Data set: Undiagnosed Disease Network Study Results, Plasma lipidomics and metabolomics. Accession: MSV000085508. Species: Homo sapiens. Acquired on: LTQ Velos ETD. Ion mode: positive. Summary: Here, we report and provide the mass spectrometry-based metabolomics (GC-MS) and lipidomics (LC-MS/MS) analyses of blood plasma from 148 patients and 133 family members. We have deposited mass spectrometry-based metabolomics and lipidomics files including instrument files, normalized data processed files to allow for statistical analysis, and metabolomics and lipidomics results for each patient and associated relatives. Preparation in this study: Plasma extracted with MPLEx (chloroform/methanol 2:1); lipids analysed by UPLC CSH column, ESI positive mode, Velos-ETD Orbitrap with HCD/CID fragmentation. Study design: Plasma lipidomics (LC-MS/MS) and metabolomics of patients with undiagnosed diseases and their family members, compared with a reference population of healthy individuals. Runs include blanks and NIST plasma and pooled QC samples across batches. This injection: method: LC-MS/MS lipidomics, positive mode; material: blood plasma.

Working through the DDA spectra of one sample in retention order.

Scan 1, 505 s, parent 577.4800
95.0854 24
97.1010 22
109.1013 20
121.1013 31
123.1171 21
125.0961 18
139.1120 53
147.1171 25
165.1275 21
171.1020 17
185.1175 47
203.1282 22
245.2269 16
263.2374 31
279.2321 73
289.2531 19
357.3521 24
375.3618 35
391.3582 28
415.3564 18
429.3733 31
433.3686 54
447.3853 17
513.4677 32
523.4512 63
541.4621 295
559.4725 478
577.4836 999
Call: Composition C36H65O5+; not identified further. Estimated probability 0.99.
Peak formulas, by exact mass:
- 577.4836: C36H65O5+ (precursor)
- 559.4725: C36H63O4+ (H2O lost)
- 541.4621: C36H61O3+ (2 H2O lost)
- 523.4512: C36H59O2+ (3 H2O lost)
- 513.4677: C35H61O2+ (CH2O2 + H2O lost)
- 433.3686: C28H49O3+
- 429.3733: C29H49O2+
- 391.3582: C26H47O2+
- 375.3618: C26H47O+
- 357.3521: C26H45+
- 289.2531: C20H33O+
- 279.2321: C18H31O2+
- 263.2374: C18H31O+
- 203.1282: C10H19O4+
- 185.1175: C10H17O3+
- 165.1275: C11H17O+
- 147.1171: C11H15+
- 139.1120: C9H15O+
- 123.1171: C9H15+
- 121.1013: C9H13+
- 109.1013: C8H13+
- 97.1010: C7H13+
- 95.0854: C7H11+

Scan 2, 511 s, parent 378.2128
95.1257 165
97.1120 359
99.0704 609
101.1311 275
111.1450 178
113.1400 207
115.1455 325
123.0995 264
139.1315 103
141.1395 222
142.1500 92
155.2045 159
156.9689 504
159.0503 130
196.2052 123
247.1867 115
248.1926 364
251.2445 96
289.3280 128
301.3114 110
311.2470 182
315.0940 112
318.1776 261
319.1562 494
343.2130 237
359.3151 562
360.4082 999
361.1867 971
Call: Not annotated.

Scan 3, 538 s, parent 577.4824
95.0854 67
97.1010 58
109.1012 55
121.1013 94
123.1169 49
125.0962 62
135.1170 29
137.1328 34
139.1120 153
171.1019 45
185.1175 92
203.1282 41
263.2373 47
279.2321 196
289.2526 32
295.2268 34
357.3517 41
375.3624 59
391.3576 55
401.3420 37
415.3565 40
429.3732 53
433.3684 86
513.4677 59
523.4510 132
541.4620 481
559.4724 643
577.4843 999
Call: Composition C36H65O5+; not identified further. Estimated probability 0.99.
Peak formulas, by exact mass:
- 577.4843: C36H65O5+ (precursor)
- 559.4724: C36H63O4+ (H2O lost)
- 541.4620: C36H61O3+ (2 H2O lost)
- 523.4510: C36H59O2+ (3 H2O lost)
- 513.4677: C35H61O2+ (CH2O2 + H2O lost)
- 433.3684: C28H49O3+
- 429.3732: C29H49O2+
- 415.3565: C28H47O2+
- 401.3420: C27H45O2+
- 391.3576: C26H47O2+
- 375.3624: C26H47O+
- 357.3517: C26H45+
- 295.2268: C18H31O3+
- 289.2526: C20H33O+
- 279.2321: C18H31O2+
- 263.2373: C18H31O+
- 203.1282: C10H19O4+
- 185.1175: C10H17O3+
- 171.1019: C9H15O3+
- 139.1120: C9H15O+
- 137.1328: C10H17+
- 135.1170: C10H15+
- 125.0962: C8H13O+
- 123.1169: C9H15+
- 121.1013: C9H13+
- 109.1012: C8H13+
- 97.1010: C7H13+
- 95.0854: C7H11+

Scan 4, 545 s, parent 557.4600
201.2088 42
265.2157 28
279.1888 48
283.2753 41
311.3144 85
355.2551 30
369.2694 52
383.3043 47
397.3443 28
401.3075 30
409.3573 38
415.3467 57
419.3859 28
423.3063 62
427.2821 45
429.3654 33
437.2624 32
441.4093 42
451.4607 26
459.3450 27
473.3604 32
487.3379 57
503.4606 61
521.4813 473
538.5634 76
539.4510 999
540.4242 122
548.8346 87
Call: No confident match or formula.

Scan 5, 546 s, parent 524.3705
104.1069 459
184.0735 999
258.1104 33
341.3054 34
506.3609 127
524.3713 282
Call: [M+H]+ of LPC 18:0, C26H54NO7P (rule-based lipid annotation).
Peak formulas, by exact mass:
- 524.3713: C26H55NO7P+ (precursor)
- 506.3609: C26H53NO6P+ (H2O lost)
- 184.0735: C5H15NO4P+
- 104.1069: C5H14NO+
